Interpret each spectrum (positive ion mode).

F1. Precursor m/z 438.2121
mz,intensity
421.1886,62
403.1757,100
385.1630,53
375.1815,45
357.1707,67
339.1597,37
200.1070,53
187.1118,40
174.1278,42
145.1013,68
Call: Composition C22H32NO8+; not identified further. It comes off at 6.5 min.
Fragment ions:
- m/z 174.1278 C12H16N+
- m/z 187.1118 C13H15O+
- m/z 200.1070 C13H14NO+
- m/z 339.1597 C21H23O4+ (loss of CH9NO4)
- m/z 357.1707 C21H25O5+ (loss of CH7NO3)
- m/z 375.1815 C21H27O6+ (loss of CH5NO2)
- m/z 403.1757 C22H27O7+ (loss of H2O + NH3)

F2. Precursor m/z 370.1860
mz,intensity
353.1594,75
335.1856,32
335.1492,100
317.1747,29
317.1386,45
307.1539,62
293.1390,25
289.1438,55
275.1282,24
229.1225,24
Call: Ion C18H28NO7+, likely [M+NH4]+ of C18H24O7; structure open. It comes off at 6.5 min.
Fragment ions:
- m/z 229.1225 C15H17O2+
- m/z 275.1282 C16H19O4+ (loss of C2H9NO3)
- m/z 289.1438 C17H21O4+ (loss of CH7NO3)
- m/z 293.1390 C16H21O5+ (loss of C2H7NO2)
- m/z 317.1386 C18H21O5+ (loss of 2 H2O + NH3)
- m/z 335.1492 C18H23O6+ (loss of H2O + NH3)

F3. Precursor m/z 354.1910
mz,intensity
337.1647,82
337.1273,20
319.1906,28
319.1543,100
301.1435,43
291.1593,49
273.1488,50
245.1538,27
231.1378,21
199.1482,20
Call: Ion C18H28NO6+, likely [M+NH4]+ of C18H24O6; structure open. It comes off at 6.5 min.
Fragment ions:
- m/z 199.1482 C15H19+
- m/z 245.1538 C16H21O2+
- m/z 273.1488 C17H21O3+ (loss of CH7NO3)
- m/z 291.1593 C17H23O4+ (loss of CH5NO2)
- m/z 319.1543 C18H23O5+ (loss of H2O + NH3)

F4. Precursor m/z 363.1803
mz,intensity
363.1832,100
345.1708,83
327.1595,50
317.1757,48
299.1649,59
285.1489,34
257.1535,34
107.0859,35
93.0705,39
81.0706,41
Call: Composition C20H27O6+; not identified further. It comes off at 6.6 min.
Fragment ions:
- m/z 81.0706 C6H9+
- m/z 93.0705 C7H9+
- m/z 107.0859 C8H11+
- m/z 285.1489 C18H21O3+ (loss of C2H6O3)
- m/z 299.1649 C19H23O3+ (loss of CH2O2 + H2O)
- m/z 317.1757 C19H25O4+ (loss of CH2O2)
- m/z 327.1595 C20H23O4+ (loss of 2 H2O)
- m/z 345.1708 C20H25O5+ (loss of H2O)
- m/z 363.1832 precursor

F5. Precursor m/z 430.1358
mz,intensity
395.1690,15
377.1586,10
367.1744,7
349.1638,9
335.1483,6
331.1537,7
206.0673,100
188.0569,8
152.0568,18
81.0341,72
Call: No annotation. It comes off at 6.5 min.

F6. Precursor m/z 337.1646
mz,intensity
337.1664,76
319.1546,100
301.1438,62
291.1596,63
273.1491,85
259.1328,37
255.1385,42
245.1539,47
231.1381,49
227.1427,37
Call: Composition C18H25O6+; not identified further. It comes off at 6.5 min.
Fragment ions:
- m/z 231.1381 C15H19O2+
- m/z 245.1539 C16H21O2+ (loss of C2H4O4)
- m/z 255.1385 C17H19O2+ (loss of CH6O4)
- m/z 273.1491 C17H21O3+ (loss of CH2O2 + H2O)
- m/z 291.1596 C17H23O4+ (loss of CH2O2)
- m/z 301.1438 C18H21O4+ (loss of 2 H2O)
- m/z 319.1546 C18H23O5+ (loss of H2O)
- m/z 337.1664 precursor

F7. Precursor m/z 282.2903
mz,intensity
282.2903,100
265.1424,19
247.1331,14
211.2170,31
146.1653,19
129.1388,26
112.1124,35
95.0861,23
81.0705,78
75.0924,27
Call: Ion C17H36N3+, likely [M+H]+ of C17H35N3; structure open. It comes off at 6.6 min.
Fragment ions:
- m/z 75.0924 C3H11N2+
- m/z 81.0705 C6H9+
- m/z 95.0861 C7H11+
- m/z 112.1124 C7H14N+
- m/z 129.1388 C7H17N2+
- m/z 146.1653 C7H20N3+
- m/z 211.2170 C13H27N2+ (loss of C4H9N)
- m/z 282.2903 precursor
Chance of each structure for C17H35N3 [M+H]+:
- CC(C)=CCCC(C)=CCNCCCNCCCCN (in silico): 0.08
- CC(C)=CCCC(C)=CCNCCCCNCCCN (in silico): 0.06
- other: 0.86

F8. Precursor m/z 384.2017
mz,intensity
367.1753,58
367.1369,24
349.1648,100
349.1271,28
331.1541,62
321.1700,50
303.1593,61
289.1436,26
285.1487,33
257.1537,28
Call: Ion C19H30NO7+, likely [M+NH4]+ of C19H26O7; structure open. It comes off at 6.5 min.
Fragment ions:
- m/z 257.1537 C17H21O2+
- m/z 285.1487 C18H21O3+ (loss of CH9NO4)
- m/z 289.1436 C17H21O4+ (loss of C2H9NO3)
- m/z 303.1593 C18H23O4+ (loss of CH7NO3)
- m/z 321.1700 C18H25O5+ (loss of CH5NO2)
- m/z 349.1648 C19H25O6+ (loss of H2O + NH3)

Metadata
Source given for the study: environmental samples
MS platform: Q Exactive
Preparation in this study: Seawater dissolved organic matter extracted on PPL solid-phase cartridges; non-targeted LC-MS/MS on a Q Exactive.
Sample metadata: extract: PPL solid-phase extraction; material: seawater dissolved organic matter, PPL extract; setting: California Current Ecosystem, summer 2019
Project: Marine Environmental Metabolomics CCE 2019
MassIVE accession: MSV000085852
